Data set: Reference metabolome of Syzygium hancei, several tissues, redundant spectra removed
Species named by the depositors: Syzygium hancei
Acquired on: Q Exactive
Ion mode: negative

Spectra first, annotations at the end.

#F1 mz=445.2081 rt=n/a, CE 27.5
(57.034, 3.1)
(59.014, 100.0) = C2H3O2-
(71.014, 7.9) = C3H3O2-
(85.030, 3.4)
(89.024, 2.7)
(93.035, 10.5) = C6H5O-
(101.025, 6.5) = C4H5O3-
(113.024, 3.3)
(119.050, 94.8) = C8H7O-
(120.054, 3.9)
(123.009, 2.9)
(125.025, 3.6)
(137.025, 20.1) = C7H5O3-
(151.004, 6.3)
(161.046, 7.9) = C6H9O5-
(163.040, 41.4) = C9H7O3-
(164.044, 2.5)
(169.015, 4.1) = C7H5O5-
(179.108, 34.4) = C11H15O2-
(187.113, 2.4)
(205.123, 28.3) = C13H17O2-
(223.135, 5.5) = C13H19O3-
(255.029, 3.7)
(271.024, 7.2)
(281.067, 32.2)
(300.028, 9.5)
(301.035, 14.7)
(341.160, 4.0)
#F2 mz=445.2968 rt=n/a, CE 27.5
(57.034, 5.0) = C3H5O-
(59.014, 13.4) = C2H3O2-
(71.050, 6.7) = C4H7O-
(85.030, 22.2) = C4H5O2-
(85.066, 4.8) = C5H9O-
(95.050, 7.4) = C6H7O-
(97.066, 4.2) = C6H9O-
(99.045, 4.9) = C5H7O2-
(113.061, 13.3) = C6H9O2-
(123.045, 10.4) = C7H7O2-
(125.025, 5.2) = C6H5O3-
(137.061, 11.7) = C8H9O2-
(139.040, 21.4) = C7H7O3-
(140.043, 13.6)
(141.045, 6.1)
(141.056, 32.8) = C7H9O3-
(165.056, 34.2) = C9H9O3-
(166.063, 5.7) = C9H10O3-•
(181.051, 6.5) = C9H9O4-
(303.234, 6.4) = C20H31O2- (C7H10O3 lost)
(383.258, 10.2)
(385.235, 17.7)
(385.276, 4.8) = C25H37O3- (C2H4O2 lost)
(386.283, 5.0) = C25H38O3-•
(387.256, 6.0)
(401.306, 7.1) = C26H41O3- (CO2 lost)
(403.285, 6.3)
(445.295, 100.0) = C27H41O5- (precursor)
#F3 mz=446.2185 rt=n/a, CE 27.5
(61.988, 100.0)
(81.035, 2.0)
(123.082, 3.0)
(167.072, 4.0) = C9H11O3-
(330.253, 2.2)
(336.722, 2.1)
(339.233, 4.1) = C23H31O2- (CHNO5 lost)
(370.290, 2.1)
(383.223, 30.5)
(384.227, 5.4)
(409.667, 2.0)
#F4 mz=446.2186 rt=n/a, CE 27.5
(57.034, 3.7)
(61.988, 100.0)
(70.934, 5.8)
(85.029, 26.6) = C4H5O2-
(87.009, 9.6) = C3H3O3-
(87.953, 2.9)
(123.081, 9.3) = C8H11O-
(125.025, 3.1)
(141.019, 3.4)
(143.035, 3.1)
(167.036, 4.1) = C8H7O4-
(167.072, 14.5) = C9H11O3-
(289.218, 11.1) = C19H29O2- (C5H3NO5 lost)
(333.207, 3.7)
(347.259, 15.9)
(357.209, 5.2)
(387.253, 7.8)
(404.253, 4.1)
#F5 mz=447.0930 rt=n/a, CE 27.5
(59.014, 11.9)
(61.988, 5.2)
(140.012, 3.0)
(151.004, 3.8)
(168.006, 10.9)
(169.014, 3.4)
(227.035, 74.7) = C13H7O4-
(228.039, 5.9)
(229.050, 2.3)
(255.030, 100.0)
(256.036, 14.6)
(257.043, 2.3)
(284.033, 80.3) = C15H8O6-•
(285.039, 28.1)
(286.043, 2.4)
(299.991, 74.9)
(300.998, 23.5)
(315.014, 2.1)
(329.052, 2.0)
(387.201, 2.6)
(447.100, 96.2)
#F6 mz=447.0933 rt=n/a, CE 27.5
(59.013, 8.1)
(61.987, 2.5)
(151.003, 2.8)
(168.006, 6.6)
(169.014, 2.6)
(227.035, 68.4) = C13H7O4-
(228.039, 5.1)
(255.030, 93.0)
(256.035, 14.0)
(284.033, 77.7) = C15H8O6-•
(285.039, 22.4)
(299.991, 33.4)
(300.999, 9.4)
(447.096, 100.0) = C21H19O11- (precursor)
#F7 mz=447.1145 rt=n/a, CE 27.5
(59.014, 22.4) = C2H3O2-
(71.014, 11.3) = C3H3O2-
(85.030, 3.7) = C4H5O2-
(89.025, 5.7) = C3H5O3-
(101.024, 9.4) = C4H5O3-
(107.014, 4.0)
(111.009, 2.1) = C5H3O3-
(113.025, 4.9) = C5H5O3-
(119.035, 3.2) = C4H7O4-
(123.009, 9.6)
(125.024, 21.4) = C6H5O3-
(139.004, 4.6)
(140.011, 2.3)
(151.004, 6.9)
(161.046, 2.9) = C6H9O5-
(168.007, 6.7) = C7H4O5-•
(169.014, 31.4) = C7H5O5-
(211.025, 21.4) = C9H7O6-
(271.046, 35.7) = C11H11O8- (C7H12O5 lost)
(272.049, 2.2)
(295.103, 16.6) = C11H19O9- (C7H4O4 lost)
(313.056, 2.1)
(331.066, 4.0)
(385.115, 2.5) = C17H21O10- (CH2O3 lost)
(387.093, 29.0) = C16H19O11- (C2H4O2 lost)
(388.095, 2.7)
(429.104, 2.4) = C18H21O12- (H2O lost)
(447.114, 100.0) = C18H23O13- (precursor)
#F8 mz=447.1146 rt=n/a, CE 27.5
(59.014, 29.9) = C2H3O2-
(71.014, 17.8) = C3H3O2-
(85.029, 2.4)
(89.024, 19.8) = C3H5O3-
(101.025, 13.5) = C4H5O3-
(107.014, 5.0)
(113.025, 6.5) = C5H5O3-
(119.035, 11.6) = C4H7O4-
(123.009, 2.5)
(124.017, 2.7)
(125.025, 32.9) = C6H5O3-
(139.004, 4.1)
(140.011, 4.0)
(151.004, 3.2)
(167.035, 2.2)
(168.007, 13.7) = C7H4O5-•
(169.014, 42.7) = C7H5O5-
(211.025, 62.6) = C9H7O6-
(212.028, 3.0)
(271.046, 47.8) = C11H11O8- (C7H12O5 lost)
(272.048, 3.9)
(295.103, 63.6) = C11H19O9- (C7H4O4 lost)
(296.106, 4.0)
(299.990, 3.1)
(300.999, 4.7)
(328.993, 5.0)
(356.987, 2.7)
(447.113, 100.0) = C18H23O13- (precursor)
#F9 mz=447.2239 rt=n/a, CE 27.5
(59.014, 100.0) = C2H3O2-
(71.014, 5.4) = C3H3O2-
(89.025, 9.8) = C3H5O3-
(101.024, 2.0)
(113.025, 2.7)
(117.035, 3.9)
(119.035, 3.5)
(124.017, 2.1)
(145.030, 14.8) = C9H5O2-
(151.004, 2.4)
(179.057, 2.1)
(255.030, 4.0)
(271.025, 8.0)
(299.992, 30.8)
(300.028, 13.4)
(300.999, 9.0)
(301.036, 9.8)
#F10 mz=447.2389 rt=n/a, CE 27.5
(57.034, 1.4)
(69.035, 2.8) = C4H5O-
(71.050, 5.1) = C4H7O-
(79.019, 1.6) = C5H3O-
(81.035, 1.5)
(95.050, 5.5) = C6H7O-
(97.030, 6.2) = C5H5O2-
(109.030, 2.2) = C6H5O2-
(125.024, 2.0) = C6H5O3-
(138.032, 3.4)
(139.040, 38.3) = C7H7O3-
(140.043, 1.5)
(165.019, 5.6) = C8H5O4-
(166.027, 15.3) = C8H6O4-•
(179.035, 1.6) = C9H7O4-
(180.043, 5.9) = C9H8O4-•
(193.051, 9.7) = C10H9O4-
(198.017, 1.8)
(207.066, 3.0) = C11H11O4-
(219.175, 1.5)
(235.097, 2.3) = C13H15O4-
(249.113, 4.4) = C14H17O4- (C11H18O3 lost)
(250.120, 2.5)
(261.185, 3.8)
(299.991, 4.8)
(300.998, 1.9)
(305.176, 4.2) = C18H25O4- (C7H10O3 lost)
(447.239, 100.0) = C25H35O7- (precursor)
#F11 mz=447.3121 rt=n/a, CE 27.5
(59.014, 7.5) = C2H3O2-
(61.988, 2.7)
(85.030, 4.6) = C4H5O2-
(85.066, 2.4) = C5H9O-
(95.050, 5.0) = C6H7O-
(96.960, 4.8)
(97.066, 4.6) = C6H9O-
(111.082, 3.6) = C7H11O-
(113.061, 12.3) = C6H9O2-
(123.046, 2.9) = C7H7O2-
(124.053, 2.1)
(125.061, 2.2) = C7H9O2-
(137.061, 2.9) = C8H9O2-
(141.056, 21.7) = C7H9O3-
(165.057, 2.2) = C9H9O3-
(166.063, 2.7) = C9H10O3-•
(181.051, 5.4) = C9H9O4-
(305.248, 9.0) = C20H33O2- (C7H10O3 lost)
(377.269, 2.0)
(387.249, 2.3)
(387.292, 6.2) = C25H39O3- (C2H4O2 lost)
(388.299, 5.4) = C25H40O3-•
(389.273, 4.9)
(401.307, 4.7) = C26H41O3- (CH2O2 lost)
(403.322, 8.7) = C26H43O3- (CO2 lost)
(404.325, 2.1)
(405.303, 5.3)
(447.313, 100.0) = C27H43O5- (precursor)
#F12 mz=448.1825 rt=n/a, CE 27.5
(59.014, 32.2) = C2H3O2-
(61.988, 100.0)
(71.014, 5.9) = C3H3O2-
(85.030, 2.5)
(89.024, 4.0) = C3H5O3-
(101.024, 3.4)
(113.025, 2.4)
(117.056, 2.0)
(119.035, 2.1)
(125.024, 4.7) = C6H5O3-
(135.045, 6.7) = C8H7O2-
(161.046, 2.8)
(169.015, 3.9)
(299.992, 3.7)
(300.996, 11.8)
(302.002, 3.5)
(316.021, 4.0)
(389.218, 3.9)
#F13 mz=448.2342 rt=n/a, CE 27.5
(61.988, 100.0)
(81.035, 3.0)
(125.025, 2.4)
(341.249, 6.3) = C23H33O2- (CHNO5 lost)
(385.239, 34.9)
(386.242, 5.2)
#F14 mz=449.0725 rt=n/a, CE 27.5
(124.017, 2.3)
(151.004, 4.3)
(178.999, 3.9)
(214.027, 6.3)
(242.022, 5.5)
(243.030, 3.9) = C13H7O5-
(259.024, 5.8)
(270.017, 7.0)
(271.025, 39.8)
(272.029, 3.0)
(287.020, 20.5)
(288.025, 3.2)
(316.022, 100.0) = C15H8O8-•
(317.028, 15.6)
(449.072, 61.3) = C20H17O12- (precursor)
#F15 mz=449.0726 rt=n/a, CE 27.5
(61.988, 16.7)
(110.001, 11.1)
(111.009, 3.4)
(123.009, 2.2)
(137.996, 4.1)
(139.004, 12.6)
(165.991, 13.3)
(166.999, 5.8)
(178.999, 9.8)
(194.994, 2.5)
(198.032, 3.2)
(199.040, 2.2)
(215.034, 2.1)
(227.035, 4.3)
(242.022, 5.8)
(243.030, 8.5) = C13H7O5-
(244.037, 2.5)
(259.025, 3.7) = C13H7O6- (C7H10O6 lost)
(270.017, 13.3)
(271.025, 47.7)
(272.029, 4.8)
(287.020, 49.4)
(288.024, 7.8)
(316.022, 95.6) = C15H8O8-•
(317.029, 24.8)
(449.073, 100.0) = C20H17O12- (precursor)
#F16 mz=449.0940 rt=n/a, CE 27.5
(59.014, 11.6) = C2H3O2-
(60.993, 13.1) = CHO3-
(70.917, 2.7)
(71.014, 5.6) = C3H3O2-
(75.009, 3.6)
(85.030, 2.9)
(88.988, 100.0) = C2HO4-
(89.024, 3.8)
(96.960, 2.7)
(101.024, 4.8) = C4H5O3-
(111.009, 2.8)
(113.025, 2.9)
(117.056, 2.3)
(123.009, 10.9)
(125.025, 14.1) = C6H5O3-
(135.045, 3.6)
(139.003, 4.0)
(140.012, 3.0)
(151.004, 6.8)
(168.006, 4.8)
(169.015, 15.2) = C7H5O5-
(175.025, 2.6)
(177.019, 2.8)
(237.060, 5.3)
(273.004, 2.3)
(313.057, 2.6)
(359.099, 60.9) = C15H19O10- (C2H2O4 lost)
(360.102, 5.3)
#F17 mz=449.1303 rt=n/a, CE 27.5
(59.014, 7.1) = C2H3O2-
(67.019, 1.2) = C4H3O-
(71.014, 4.4) = C3H3O2-
(85.030, 2.5) = C4H5O2-
(89.025, 3.8) = C3H5O3-
(95.014, 1.9) = C5H3O2-
(101.025, 3.3) = C4H5O3-
(107.014, 4.7)
(111.009, 1.4) = C5H3O3-
(113.025, 2.1) = C5H5O3-
(119.035, 1.0)
(123.009, 13.3)
(124.017, 1.4)
(125.025, 20.8) = C6H5O3-
(135.066, 1.8) = C5H11O4-
(136.988, 1.1)
(139.004, 4.7)
(140.012, 2.4)
(141.019, 1.9) = C6H5O4-
(151.004, 9.5)
(168.007, 3.7) = C7H4O5-•
(169.014, 29.6) = C7H5O5-
(170.018, 1.5)
(211.025, 9.5) = C9H7O6-
(271.046, 12.5) = C11H11O8- (C7H14O5 lost)
(272.048, 1.0)
(313.056, 3.0)
(449.130, 100.0) = C18H25O13- (precursor)
#F18 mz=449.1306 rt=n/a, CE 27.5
(59.014, 9.5) = C2H3O2-
(67.019, 1.9) = C4H3O-
(71.014, 6.8) = C3H3O2-
(83.014, 2.6) = C4H3O2-
(85.030, 2.5) = C4H5O2-
(88.988, 1.7) = C2HO4-
(89.025, 5.4) = C3H5O3-
(95.014, 5.2) = C5H3O2-
(101.025, 4.3) = C4H5O3-
(107.014, 6.4)
(111.009, 3.9) = C5H3O3-
(113.025, 3.9) = C5H5O3-
(119.035, 1.8) = C4H7O4-
(123.009, 16.1)
(125.025, 24.7) = C6H5O3-
(139.004, 4.9)
(140.012, 3.3) = C6H4O4-•
(141.019, 2.0) = C6H5O4-
(151.004, 10.5)
(154.999, 3.1)
(168.007, 4.6) = C7H4O5-•
(169.014, 31.4) = C7H5O5-
(170.018, 2.2)
(211.025, 6.7) = C9H7O6-
(271.046, 11.1) = C11H11O8- (C7H14O5 lost)
(272.049, 1.5)
(313.056, 2.5) = C13H13O9- (C5H12O4 lost)
(449.130, 100.0) = C18H25O13- (precursor)
#F19 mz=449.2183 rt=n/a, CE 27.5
(57.034, 17.2) = C3H5O-
(59.014, 15.2) = C2H3O2-
(61.988, 10.0)
(71.050, 12.7) = C4H7O-
(78.959, 37.6)
(81.035, 14.8) = C5H5O-
(85.030, 85.5) = C4H5O2-
(95.050, 23.5) = C6H7O-
(97.066, 14.8) = C6H9O-
(99.045, 11.5) = C5H7O2-
(109.066, 11.5) = C7H9O-
(123.045, 61.6) = C7H7O2-
(124.017, 14.7) = C6H4O3-•
(125.025, 82.5) = C6H5O3-
(139.040, 69.9) = C7H7O3-
(141.056, 13.0) = C7H9O3-
(151.004, 10.3)
(152.996, 42.5)
(153.056, 20.6) = C8H9O3-
(166.027, 13.8) = C8H6O4-•
(167.035, 11.8) = C8H7O4-
(179.035, 13.8) = C9H7O4-
(387.219, 18.4) = C23H31O5- (CH2O3 lost)
(389.197, 100.0) = C22H29O6- (C2H4O2 lost)
(390.200, 12.0)
(403.210, 9.6)
(431.207, 27.5)
(432.214, 9.4)
#F20 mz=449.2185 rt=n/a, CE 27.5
(57.035, 23.8) = C3H5O-
(59.014, 14.7) = C2H3O2-
(61.989, 23.1)
(69.034, 14.8) = C4H5O-
(71.050, 16.6) = C4H7O-
(78.959, 67.2)
(81.035, 17.0) = C5H5O-
(85.030, 77.7) = C4H5O2-
(95.050, 20.9) = C6H7O-
(97.029, 13.9) = C5H5O2-
(97.066, 9.8) = C6H9O-
(99.045, 11.6) = C5H7O2-
(123.045, 58.7) = C7H7O2-
(124.017, 15.9) = C6H4O3-•
(125.025, 72.7) = C6H5O3-
(138.032, 10.1) = C7H6O3-•
(139.040, 100.0) = C7H7O3-
(152.996, 89.6)
(153.056, 15.3) = C8H9O3-
(166.027, 15.6) = C8H6O4-•
(167.035, 14.0) = C8H7O4-
(349.202, 10.1) = C20H29O5- (C4H4O3 lost)
(387.219, 23.2) = C23H31O5- (CH2O3 lost)
(389.197, 73.5) = C22H29O6- (C2H4O2 lost)
(390.198, 13.0)
(403.215, 18.2)
(431.206, 34.2)
(432.212, 11.1)
#F21 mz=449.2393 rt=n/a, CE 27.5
(59.014, 100.0) = C2H3O2-
(61.988, 5.9)
(71.014, 22.6) = C3H3O2-
(85.029, 6.1) = C4H5O2-
(87.009, 2.2)
(89.025, 34.7) = C3H5O3-
(96.960, 2.1)
(101.024, 14.3) = C4H5O3-
(113.025, 13.2) = C5H5O3-
(119.035, 16.1) = C4H7O4-
(125.024, 2.2)
(143.035, 4.0) = C6H7O4-
(145.030, 2.2)
(153.092, 5.3) = C9H13O2-
(161.046, 5.3) = C6H9O5-
(179.056, 12.8) = C6H11O6-
(209.155, 3.9)
(316.021, 3.6)
(389.218, 27.6) = C19H33O8- (C2H4O2 lost)
(390.221, 3.9)
#F22 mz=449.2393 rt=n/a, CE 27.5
(59.014, 100.0) = C2H3O2-
(61.988, 9.4)
(71.014, 24.5) = C3H3O2-
(73.030, 5.4) = C3H5O2-
(83.014, 3.2)
(85.030, 9.1) = C4H5O2-
(89.024, 21.0) = C3H5O3-
(101.024, 15.4) = C4H5O3-
(107.014, 5.4)
(107.051, 4.3) = C7H7O-
(113.024, 10.2) = C5H5O3-
(119.035, 8.8) = C4H7O4-
(123.009, 4.7)
(124.077, 5.6)
(125.025, 12.4) = C6H5O3-
(135.045, 16.7) = C8H7O2-
(143.035, 3.2)
(151.004, 18.3)
(161.046, 16.4) = C6H9O5-
(169.014, 16.2) = C7H5O5-
(179.056, 7.2) = C6H11O6-
(211.025, 8.9) = C9H7O6-
(271.048, 9.3)
(287.056, 11.5)
(287.140, 9.7)
(316.023, 4.9)
(389.218, 25.8) = C19H33O8- (C2H4O2 lost)
(390.223, 3.0)

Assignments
F1 (445.2081): Composition C21H33O10-; not identified further.
F2 (445.2968): Composition C27H41O5-; not identified further.
F3 (446.2185): Ion formula probably C24H32NO7-.
F4 (446.2186): Composition C24H32NO7-; not identified further. Likely class: Prenol lipids.
F5 (447.0930): C21H20O11, [M-H]-: Kaempferol-3-O-glucoside or an isomer (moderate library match). O=c1c(OC2OC(CO)C(O)C(O)C2O)c(-c2ccc(O)cc2)oc2cc(O)cc(O)c12. Compound class: Phenylpropanoids and polyketides > Flavonoids.
F6 (447.0933): [M-H]-, C21H20O11, O=c1c(OC2OC(CO)C(O)C(O)C2O)c(-c2ccc(O)cc2)oc2cc(O)cc(O)c12, Kaempferol-3-O-glucoside [level 2] Isomers are not excluded. Belongs to Phenylpropanoids and polyketides > Flavonoids.
F7 (447.1145): Composition C18H23O13-; not identified further.
F8 (447.1146): Ion C18H23O13-, likely [M-H]- of C18H24O13; structure open.
F9 (447.2239): Composition C21H35O10-; not identified further.
F10 (447.2389): Ion C25H35O7-, likely [M-H]- of C25H36O7; structure open.
Ranked candidates for C25H36O7 [M-H]-: 0.13 Cc1c(O)cc(O)c(C(=O)CCCCCCCC=CCC2OC2CCCCC(=O)O)c1O (in silico) | 0.87 other
F11 (447.3121): Composition C27H43O5-; not identified further.
F12 (448.1825): Formula only (level 4): ion C19H30NO11-; adduct uncertain.
F13 (448.2342): Ion formula probably C24H34NO7-.
F14 (449.0725): [M-H]- of Myricetin-3-O-xyloside (C20H18O12); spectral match. O=c1c(OC2OCC(O)C(O)C2O)c(-c2cc(O)c(O)c(O)c2)oc2cc(O)cc(O)c12 Isomers are not excluded. Compound class: Flavonoids.
F15 (449.0726): C20H18O12, [M-H]-: Myricetin-3-O-xyloside or an isomer (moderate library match). O=c1c(OC2OCC(O)C(O)C2O)c(-c2cc(O)c(O)c(O)c2)oc2cc(O)cc(O)c12. Compound class: Flavonoids.
F16 (449.0940): Best formula C17H22O14 as [M-H]-; not identified further.
F17 (449.1303): Composition C18H25O13-; not identified further.
F18 (449.1306): Composition C18H25O13-; not identified further.
F19 (449.2183): Composition C24H33O8-; not identified further.
F20 (449.2185): Composition C24H33O8-; not identified further.
F21 (449.2393): Composition C21H37O10-; not identified further.
F22 (449.2393): Composition C21H37O10-; not identified further.
